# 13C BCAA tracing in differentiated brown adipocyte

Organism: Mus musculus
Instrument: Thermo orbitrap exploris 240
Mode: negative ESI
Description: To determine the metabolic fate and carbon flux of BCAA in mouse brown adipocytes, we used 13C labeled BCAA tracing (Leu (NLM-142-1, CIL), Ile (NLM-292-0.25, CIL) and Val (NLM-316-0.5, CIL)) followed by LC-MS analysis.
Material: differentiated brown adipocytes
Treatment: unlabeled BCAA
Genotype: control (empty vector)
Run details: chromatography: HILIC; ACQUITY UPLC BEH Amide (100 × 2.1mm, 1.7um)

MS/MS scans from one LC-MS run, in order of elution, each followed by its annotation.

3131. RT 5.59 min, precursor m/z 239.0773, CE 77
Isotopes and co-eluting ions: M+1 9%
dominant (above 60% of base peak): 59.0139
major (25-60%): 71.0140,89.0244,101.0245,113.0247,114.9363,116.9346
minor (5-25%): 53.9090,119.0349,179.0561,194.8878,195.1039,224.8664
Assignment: Ion formula C8H15O8-; adduct and structure open.
Annotated peaks: 179.0561 C6H11O6- (C2H4O2 lost); 119.0349 C4H7O4-; 113.0247 C5H5O3-; 101.0245 C4H5O3-; 89.0244 C3H5O3-; 71.0140 C3H3O2-; 59.0139 C2H3O2-

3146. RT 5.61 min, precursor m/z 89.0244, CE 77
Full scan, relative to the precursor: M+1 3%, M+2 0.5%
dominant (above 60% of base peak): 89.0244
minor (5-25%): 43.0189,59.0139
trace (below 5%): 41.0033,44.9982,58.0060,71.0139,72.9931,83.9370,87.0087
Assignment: Ion formula C3H5O3-; adduct and structure open. Likely class: Organooxygen compounds. Possibly formed in the source.
Annotated peaks: 89.0244 C3H5O3- precursor; 72.9931 C2HO3- (CH4 lost); 71.0139 C3H3O2- (H2O lost); 59.0139 C2H3O2- (CH2O lost); 44.9982 CHO2- (C2H4O lost); 43.0189 C2H3O- (CH2O2 lost); 41.0033 C2HO- (CH4O2 lost)

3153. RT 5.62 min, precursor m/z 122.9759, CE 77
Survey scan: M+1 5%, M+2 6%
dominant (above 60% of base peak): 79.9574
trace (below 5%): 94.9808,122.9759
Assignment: Ion C2H3O4S-, likely [M-H]- of C2H4O4S; structure open. Likely class: Organic sulfonic acids and derivatives.
Candidates for C2H4O4S [M-H]-, with the chance of each: 0.48 Sulfoacetaldehyde, O=CCS(=O)(=O)O; 0.04 oxirane-2-sulfonic acid, O=S(=O)(O)C1CO1; 0.48 other

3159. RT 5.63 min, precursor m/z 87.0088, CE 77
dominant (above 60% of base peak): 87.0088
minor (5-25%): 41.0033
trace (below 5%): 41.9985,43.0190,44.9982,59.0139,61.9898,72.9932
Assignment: Ion formula C3H3O3-; adduct and structure open. Possibly formed in the source.
Annotated peaks: 87.0088 C3H3O3- precursor; 72.9932 C2HO3- (CH2 lost); 59.0139 C2H3O2- (CO lost); 44.9982 CHO2- (C2H2O lost); 43.0190 C2H3O- (CO2 lost); 41.0033 C2HO- (CH2O2 lost)

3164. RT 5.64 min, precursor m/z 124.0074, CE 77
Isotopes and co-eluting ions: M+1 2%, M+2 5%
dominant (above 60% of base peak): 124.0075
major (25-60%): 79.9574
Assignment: [M-H]- of C2H7NO3S: Taurine, NCCS(=O)(=O)O. Likely class: Organic sulfonic acids and derivatives.
Candidates for C2H7NO3S [M-H]-, with the chance of each: 0.93 Taurine, NCCS(=O)(=O)O; 0.07 other

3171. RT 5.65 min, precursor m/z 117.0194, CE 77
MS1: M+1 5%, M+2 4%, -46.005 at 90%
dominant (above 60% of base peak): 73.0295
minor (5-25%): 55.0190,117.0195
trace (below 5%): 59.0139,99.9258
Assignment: Ion formula C4H5O4-; adduct and structure open.
Annotated peaks: 117.0195 C4H5O4- precursor; 73.0295 C3H5O2- (CO2 lost); 59.0139 C2H3O2- (C2H2O2 lost); 55.0190 C3H3O- (CH2O3 lost)

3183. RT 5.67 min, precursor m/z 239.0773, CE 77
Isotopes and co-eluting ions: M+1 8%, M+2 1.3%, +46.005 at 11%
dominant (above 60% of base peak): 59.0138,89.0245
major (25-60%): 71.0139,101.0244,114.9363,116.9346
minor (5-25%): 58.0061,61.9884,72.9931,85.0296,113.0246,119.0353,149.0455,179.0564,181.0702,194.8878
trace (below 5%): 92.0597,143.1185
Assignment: Ion formula C8H15O8-; adduct and structure open.
Annotated peaks: 179.0564 C6H11O6- (C2H4O2 lost); 149.0455 C5H9O5- (C3H6O3 lost); 119.0353 C4H7O4-; 113.0246 C5H5O3-; 101.0244 C4H5O3-; 89.0245 C3H5O3-; 85.0296 C4H5O2-; 72.9931 C2HO3-; 71.0139 C3H3O2-; 59.0138 C2H3O2-

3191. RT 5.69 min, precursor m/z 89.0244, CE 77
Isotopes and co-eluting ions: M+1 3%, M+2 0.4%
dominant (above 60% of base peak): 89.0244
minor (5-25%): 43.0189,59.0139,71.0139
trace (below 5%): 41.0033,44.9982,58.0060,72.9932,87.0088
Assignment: Ion formula C3H5O3-; adduct and structure open. Likely class: Organooxygen compounds. Possibly formed in the source.
Annotated peaks: 89.0244 C3H5O3- precursor; 72.9932 C2HO3- (CH4 lost); 71.0139 C3H3O2- (H2O lost); 59.0139 C2H3O2- (CH2O lost); 44.9982 CHO2- (C2H4O lost); 43.0189 C2H3O- (CH2O2 lost); 41.0033 C2HO- (CH4O2 lost)

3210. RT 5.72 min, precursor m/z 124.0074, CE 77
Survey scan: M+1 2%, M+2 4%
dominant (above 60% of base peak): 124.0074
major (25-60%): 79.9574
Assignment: [M-H]- of C2H7NO3S: Taurine, NCCS(=O)(=O)O. Likely class: Organic sulfonic acids and derivatives.
Candidates for C2H7NO3S [M-H]-, with the chance of each: 0.97 Taurine, NCCS(=O)(=O)O; 0.03 other

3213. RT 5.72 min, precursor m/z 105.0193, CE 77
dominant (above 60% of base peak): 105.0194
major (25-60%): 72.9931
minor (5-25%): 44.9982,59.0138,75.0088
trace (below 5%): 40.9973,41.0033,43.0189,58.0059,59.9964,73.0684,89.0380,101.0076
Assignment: Ion formula C3H5O4-; adduct and structure open. Likely class: Organooxygen compounds.
Annotated peaks: 105.0194 C3H5O4- precursor; 75.0088 C2H3O3- (CH2O lost); 72.9931 C2HO3- (CH4O lost); 59.0138 C2H3O2- (CH2O2 lost); 44.9982 CHO2- (C2H4O2 lost); 43.0189 C2H3O- (CH2O3 lost)

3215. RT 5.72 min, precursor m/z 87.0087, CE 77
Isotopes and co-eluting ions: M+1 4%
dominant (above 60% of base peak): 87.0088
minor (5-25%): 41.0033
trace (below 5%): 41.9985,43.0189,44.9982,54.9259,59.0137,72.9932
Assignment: Ion formula C3H3O3-; adduct and structure open. Possibly formed in the source.
Annotated peaks: 87.0088 C3H3O3- precursor; 72.9932 C2HO3- (CH2 lost); 59.0137 C2H3O2- (CO lost); 44.9982 CHO2- (C2H2O lost); 43.0189 C2H3O- (CO2 lost); 41.0033 C2HO- (CH2O2 lost)

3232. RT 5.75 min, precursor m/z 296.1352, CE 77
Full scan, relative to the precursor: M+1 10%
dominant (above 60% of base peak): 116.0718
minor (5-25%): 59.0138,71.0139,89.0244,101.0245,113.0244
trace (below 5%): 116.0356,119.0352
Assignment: Best ion formula, uncertain: C11H22NO8-.
Annotated peaks: 119.0352 C4H7O4-; 116.0718 C5H10NO2-; 113.0244 C5H5O3-; 101.0245 C4H5O3-; 89.0244 C3H5O3-; 71.0139 C3H3O2-; 59.0138 C2H3O2-

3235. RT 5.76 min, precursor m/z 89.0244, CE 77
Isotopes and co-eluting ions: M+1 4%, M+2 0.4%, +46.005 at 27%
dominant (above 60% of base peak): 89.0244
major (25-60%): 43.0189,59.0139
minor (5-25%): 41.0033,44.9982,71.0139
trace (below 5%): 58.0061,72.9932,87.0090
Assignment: Ion formula C3H5O3-; adduct and structure open. Likely class: Organooxygen compounds.
Annotated peaks: 89.0244 C3H5O3- precursor; 72.9932 C2HO3- (CH4 lost); 71.0139 C3H3O2- (H2O lost); 59.0139 C2H3O2- (CH2O lost); 44.9982 CHO2- (C2H4O lost); 43.0189 C2H3O- (CH2O2 lost); 41.0033 C2HO- (CH4O2 lost)

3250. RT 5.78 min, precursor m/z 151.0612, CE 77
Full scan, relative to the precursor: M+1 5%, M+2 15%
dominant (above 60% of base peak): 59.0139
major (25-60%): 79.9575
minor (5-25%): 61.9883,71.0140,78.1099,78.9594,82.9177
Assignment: Ion formula C5H11O5-; adduct and structure open.
Annotated peaks: 71.0140 C3H3O2- (C2H8O3 lost); 59.0139 C2H3O2- (C3H8O3 lost)

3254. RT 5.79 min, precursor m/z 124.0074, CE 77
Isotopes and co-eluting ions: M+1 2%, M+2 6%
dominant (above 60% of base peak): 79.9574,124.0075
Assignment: [M-H]- of C2H7NO3S: Taurine, NCCS(=O)(=O)O. Likely class: Organic sulfonic acids and derivatives.
Candidates for C2H7NO3S [M-H]-, with the chance of each: 0.97 Taurine, NCCS(=O)(=O)O; 0.03 other

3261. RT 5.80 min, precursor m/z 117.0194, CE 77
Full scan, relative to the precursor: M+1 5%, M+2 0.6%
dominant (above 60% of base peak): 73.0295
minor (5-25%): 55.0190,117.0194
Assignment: Ion formula C4H5O4-; adduct and structure open.
Annotated peaks: 117.0194 C4H5O4- precursor; 73.0295 C3H5O2- (CO2 lost); 55.0190 C3H3O- (CH2O3 lost)

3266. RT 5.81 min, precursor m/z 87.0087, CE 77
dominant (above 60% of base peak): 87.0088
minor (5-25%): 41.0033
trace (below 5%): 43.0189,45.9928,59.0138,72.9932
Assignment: Ion formula C3H3O3-; adduct and structure open. Possibly formed in the source.
Annotated peaks: 87.0088 C3H3O3- precursor; 72.9932 C2HO3- (CH2 lost); 59.0138 C2H3O2- (CO lost); 43.0189 C2H3O- (CO2 lost); 41.0033 C2HO- (CH2O2 lost)

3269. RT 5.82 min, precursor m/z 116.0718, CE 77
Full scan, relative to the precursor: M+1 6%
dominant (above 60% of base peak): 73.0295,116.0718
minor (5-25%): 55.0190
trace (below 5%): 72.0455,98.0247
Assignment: Ion formula C5H10NO2-; adduct and structure open. Likely class: Carboxylic acids and derivatives.
Annotated peaks: 116.0718 C5H10NO2- precursor; 73.0295 C3H5O2- (C2H5N lost); 55.0190 C3H3O- (C2H7NO lost)

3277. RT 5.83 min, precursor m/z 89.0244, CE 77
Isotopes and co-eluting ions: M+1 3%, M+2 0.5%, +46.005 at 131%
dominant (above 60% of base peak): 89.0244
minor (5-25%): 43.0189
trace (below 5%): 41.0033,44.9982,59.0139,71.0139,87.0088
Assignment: Ion formula C3H5O3-; adduct and structure open.
Annotated peaks: 89.0244 C3H5O3- precursor; 71.0139 C3H3O2- (H2O lost); 59.0139 C2H3O2- (CH2O lost); 43.0189 C2H3O- (CH2O2 lost); 41.0033 C2HO- (CH4O2 lost)

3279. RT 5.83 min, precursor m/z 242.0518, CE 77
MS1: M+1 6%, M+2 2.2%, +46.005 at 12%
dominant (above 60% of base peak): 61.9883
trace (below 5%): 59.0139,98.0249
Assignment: Best ion formula, uncertain: C6H12NO9-.
Annotated peaks: 98.0249 C4H4NO2-

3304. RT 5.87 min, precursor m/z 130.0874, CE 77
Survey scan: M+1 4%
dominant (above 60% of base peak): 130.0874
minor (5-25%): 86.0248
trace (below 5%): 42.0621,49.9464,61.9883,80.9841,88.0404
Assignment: Ion formula C6H12NO2-; adduct and structure open.
Annotated peaks: 130.0874 C6H12NO2- precursor; 88.0404 C3H6NO2- (C3H6 lost); 86.0248 C3H4NO2- (C3H8 lost)

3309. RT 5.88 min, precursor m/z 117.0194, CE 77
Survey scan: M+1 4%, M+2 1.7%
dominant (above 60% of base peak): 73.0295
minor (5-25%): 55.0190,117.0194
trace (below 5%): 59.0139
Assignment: Ion formula C4H5O4-; adduct and structure open.
Annotated peaks: 117.0194 C4H5O4- precursor; 73.0295 C3H5O2- (CO2 lost); 55.0190 C3H3O- (CH2O3 lost)

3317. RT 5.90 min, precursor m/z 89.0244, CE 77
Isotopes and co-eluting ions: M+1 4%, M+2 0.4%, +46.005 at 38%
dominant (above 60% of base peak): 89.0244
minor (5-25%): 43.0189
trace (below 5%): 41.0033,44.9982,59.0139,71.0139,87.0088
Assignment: Ion formula C3H5O3-; adduct and structure open.
Annotated peaks: 89.0244 C3H5O3- precursor; 71.0139 C3H3O2- (H2O lost); 59.0139 C2H3O2- (CH2O lost); 44.9982 CHO2- (C2H4O lost); 43.0189 C2H3O- (CH2O2 lost); 41.0033 C2HO- (CH4O2 lost)

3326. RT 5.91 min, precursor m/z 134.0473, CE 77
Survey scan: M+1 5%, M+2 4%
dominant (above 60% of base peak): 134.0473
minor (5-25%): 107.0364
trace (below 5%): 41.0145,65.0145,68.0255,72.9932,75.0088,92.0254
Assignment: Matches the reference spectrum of Adenine. Formula C5H5N5, ion [M-H]-, structure Nc1ncnc2nc[nH]c12. Belongs to Organoheterocyclic compounds > Imidazopyrimidines.
Annotated peaks: 134.0473 C5H4N5- precursor; 107.0364 C4H3N4- (HCN lost); 92.0254 C4H2N3- (CH2N2 lost); 65.0145 C3HN2- (C2H3N3 lost)

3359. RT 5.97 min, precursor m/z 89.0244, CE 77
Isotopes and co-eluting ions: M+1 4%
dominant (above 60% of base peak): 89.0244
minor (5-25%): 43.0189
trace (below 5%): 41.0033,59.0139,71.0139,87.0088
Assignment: Ion formula C3H5O3-; adduct and structure open.
Annotated peaks: 89.0244 C3H5O3- precursor; 71.0139 C3H3O2- (H2O lost); 59.0139 C2H3O2- (CH2O lost); 43.0189 C2H3O- (CH2O2 lost); 41.0033 C2HO- (CH4O2 lost)

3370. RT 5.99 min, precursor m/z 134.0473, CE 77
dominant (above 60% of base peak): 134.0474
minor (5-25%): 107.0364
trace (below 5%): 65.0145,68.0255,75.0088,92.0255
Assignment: [M-H]- of C5H5N5: Adenine, Nc1nc[nH]c2ncnc1-2.
Candidates for C5H5N5 [M-H]-, with the chance of each: 0.95 Adenine, Nc1nc[nH]c2ncnc1-2; 0.05 other
Annotated peaks: 134.0474 C5H4N5- precursor; 107.0364 C4H3N4- (HCN lost); 92.0255 C4H2N3- (CH2N2 lost); 65.0145 C3HN2- (C2H3N3 lost)

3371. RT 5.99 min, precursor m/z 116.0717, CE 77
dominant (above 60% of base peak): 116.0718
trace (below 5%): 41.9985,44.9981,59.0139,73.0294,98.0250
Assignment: Ion C5H10NO2-, likely [M-H]- of C5H11NO2; structure open.
Candidates for C5H11NO2 [M-H]-, with the chance of each: 0.26 N-hydroxy-N-propylacetamide, CCCN(O)C(C)=O; 0.74 other
Annotated peaks: 116.0718 C5H10NO2- precursor; 73.0294 C3H5O2- (C2H5N lost); 59.0139 C2H3O2- (C3H7N lost); 44.9981 CHO2- (C4H9N lost); 41.9985 CNO- (C4H10O lost)

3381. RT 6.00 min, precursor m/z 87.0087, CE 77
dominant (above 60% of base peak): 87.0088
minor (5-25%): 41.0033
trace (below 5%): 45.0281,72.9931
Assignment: Ion formula C3H3O3-; adduct and structure open.
Annotated peaks: 87.0088 C3H3O3- precursor; 72.9931 C2HO3- (CH2 lost); 41.0033 C2HO- (CH2O2 lost)

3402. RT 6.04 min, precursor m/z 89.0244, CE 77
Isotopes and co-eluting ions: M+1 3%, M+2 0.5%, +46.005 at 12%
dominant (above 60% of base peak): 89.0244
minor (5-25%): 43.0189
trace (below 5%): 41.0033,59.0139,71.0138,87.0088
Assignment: Ion formula C3H5O3-; adduct and structure open. Possibly formed in the source.
Annotated peaks: 89.0244 C3H5O3- precursor; 71.0138 C3H3O2- (H2O lost); 59.0139 C2H3O2- (CH2O lost); 43.0189 C2H3O- (CH2O2 lost); 41.0033 C2HO- (CH4O2 lost)
